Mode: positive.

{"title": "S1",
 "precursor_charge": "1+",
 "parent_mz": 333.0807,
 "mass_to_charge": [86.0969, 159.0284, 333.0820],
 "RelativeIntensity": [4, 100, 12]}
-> C12H14N4NaO6+; most likely C12H14N4O6 as [M+Na]+. No structure assigned. RT = 5.2 min Collision energy 35.
Fragment ions: 159.0284 C5H4N4NaO+; 333.0820 precursor

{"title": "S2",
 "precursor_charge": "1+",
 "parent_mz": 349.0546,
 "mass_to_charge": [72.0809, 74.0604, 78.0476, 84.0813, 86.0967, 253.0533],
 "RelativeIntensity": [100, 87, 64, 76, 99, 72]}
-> C12H14KN4O6+; most likely C12H14N4O6 as [M+K]+. No structure assigned. Class: Purine nucleosides. This ion alone may not settle the call. RT = 5.2 min Collision energy 35.
Fragment ions: 72.0809 C4H10N+; 74.0604 C3H8NO+; 78.0476 C6H6+•; 84.0813 C5H10N+

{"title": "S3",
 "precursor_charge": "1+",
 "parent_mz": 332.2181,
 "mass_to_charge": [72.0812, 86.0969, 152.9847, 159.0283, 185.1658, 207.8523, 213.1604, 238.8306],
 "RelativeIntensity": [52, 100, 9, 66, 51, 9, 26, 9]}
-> C15H30N3O5+; most likely C15H29N3O5 as [M+H]+. No structure assigned. RT = 5.3 min Collision energy 35.
Fragment ions: 72.0812 C4H10N+; 86.0969 C5H12N+; 159.0283 C4H5N3O4+•; 185.1658 C10H21N2O+; 213.1604 C11H21N2O2+

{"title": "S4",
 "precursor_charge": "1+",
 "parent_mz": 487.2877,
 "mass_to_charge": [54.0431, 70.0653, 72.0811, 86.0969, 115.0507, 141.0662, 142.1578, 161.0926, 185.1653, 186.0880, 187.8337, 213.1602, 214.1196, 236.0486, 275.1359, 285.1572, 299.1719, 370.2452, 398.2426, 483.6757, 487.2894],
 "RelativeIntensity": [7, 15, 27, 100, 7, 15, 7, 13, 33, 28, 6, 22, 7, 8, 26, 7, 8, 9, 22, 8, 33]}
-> C21H39N6O7+; most likely C21H38N6O7 as [M+H]+. No structure assigned. Class: Polypeptides. RT = 5.3 min Collision energy 35.
Fragment ions: 70.0653 C4H8N+; 72.0811 C4H10N+; 86.0969 C5H12N+; 115.0507 C4H7N2O2+; 141.0662 C6H9N2O2+; 161.0926 C6H13N2O3+; 185.1653 C10H21N2O+; 186.0880 C7H12N3O3+; 213.1602 C11H21N2O2+; 214.1196 C9H16N3O3+; 275.1359 C10H19N4O5+; 285.1572 C12H21N4O4+; 299.1719 C13H23N4O4+; 398.2426 C18H32N5O5+ loss of C3H7NO2; 487.2894 precursor

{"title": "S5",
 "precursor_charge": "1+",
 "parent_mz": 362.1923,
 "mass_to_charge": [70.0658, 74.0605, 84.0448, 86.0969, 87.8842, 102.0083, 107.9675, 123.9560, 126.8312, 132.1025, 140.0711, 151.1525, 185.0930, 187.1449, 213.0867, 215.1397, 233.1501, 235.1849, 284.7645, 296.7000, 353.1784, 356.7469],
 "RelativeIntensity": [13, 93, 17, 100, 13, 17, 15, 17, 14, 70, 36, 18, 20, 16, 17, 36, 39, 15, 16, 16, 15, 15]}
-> C15H28N3O7+; most likely C15H27N3O7 as [M+H]+. No structure assigned. Class: Carboxylic acids and derivatives. RT = 5.7 min Collision energy 35.
Fragment ions: 70.0658 C4H8N+; 74.0605 C3H8NO+; 84.0448 C4H6NO+; 86.0969 C5H12N+; 132.1025 C6H14NO2+; 140.0711 C7H10NO2+; 185.0930 C8H13N2O3+; 187.1449 C9H19N2O2+; 215.1397 C10H19N2O3+; 233.1501 C10H21N2O4+

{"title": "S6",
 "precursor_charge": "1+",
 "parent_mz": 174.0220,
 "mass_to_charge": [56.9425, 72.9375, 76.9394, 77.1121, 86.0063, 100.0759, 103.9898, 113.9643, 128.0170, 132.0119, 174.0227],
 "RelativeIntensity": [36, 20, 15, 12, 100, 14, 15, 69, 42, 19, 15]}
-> The ion is C6H8NO3S+. RT = 5.7 min Collision energy 35.
Chance of each structure for C6H7NO3S [M+H]+: CC(=O)C1=NC(C(=O)O)CS1 (in silico) (0.16); 7-oxo-4-thia-1-azabicyclo[3.2.0]heptane-2-carboxylic acid, O=C(O)C1CSC2CC(=O)N21 (0.10); 7-oxo-3-thia-1-azabicyclo[3.2.0]heptane-2-carboxylic acid, O=C(O)C1SCC2CC(=O)N21 (0.04); none of these (0.70)
Fragment ions: 86.0063 C3H4NS+ loss of C3H4O3; 113.9643 C3NO2S+ loss of C3H8O; 128.0170 C5H6NOS+ loss of CH2O2; 132.0119 C4H6NO2S+ loss of C2H2O; 174.0227 precursor

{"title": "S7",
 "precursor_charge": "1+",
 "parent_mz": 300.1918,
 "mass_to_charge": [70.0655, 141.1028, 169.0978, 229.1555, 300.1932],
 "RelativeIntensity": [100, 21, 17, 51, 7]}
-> C14H26N3O4+; most likely C14H25N3O4 as [M+H]+. No structure assigned. RT = 5.8 min Collision energy 35.
Chance of each structure for C14H25N3O4 [M+H]+: Ala-Pro-Ile, CCC(C)C(NC(=O)C1CCCN1C(=O)C(C)N)C(=O)O (0.48); Ala-Pro-Leu, CC(C)CC(NC(=O)C1CCCN1C(=O)C(C)N)C(=O)O (0.12); none of these (0.40)
Fragment ions: 70.0655 C4H8N+; 141.1028 C7H13N2O+; 169.0978 C8H13N2O2+; 229.1555 C11H21N2O3+ loss of C3H5NO; 300.1932 precursor

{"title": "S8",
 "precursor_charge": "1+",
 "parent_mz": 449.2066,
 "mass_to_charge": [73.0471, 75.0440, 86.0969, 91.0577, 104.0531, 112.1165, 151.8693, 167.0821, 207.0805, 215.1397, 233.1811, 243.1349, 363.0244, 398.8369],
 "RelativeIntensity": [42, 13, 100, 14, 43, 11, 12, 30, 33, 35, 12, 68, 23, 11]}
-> C18H33N4O7S+; most likely C18H32N4O7S as [M+H]+. No structure assigned. Class: Polypeptides. RT = 6.1 min Collision energy 35.
Fragment ions: 75.0440 C3H7O2+; 86.0969 C5H12N+; 91.0577 C4H11S+; 104.0531 C4H10NS+; 167.0821 C8H11N2O2+; 215.1397 C10H19N2O3+; 233.1811 C10H25N4S+; 243.1349 C11H19N2O4+

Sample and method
Organism: Vibrio cholerae
MS platform: Thermo Fusion Orbitrap
Run details: material: bacterial cells; strain: N16961 background; method: rp pos; factor: mutanat; sample source: Bacterial origin
Dataset: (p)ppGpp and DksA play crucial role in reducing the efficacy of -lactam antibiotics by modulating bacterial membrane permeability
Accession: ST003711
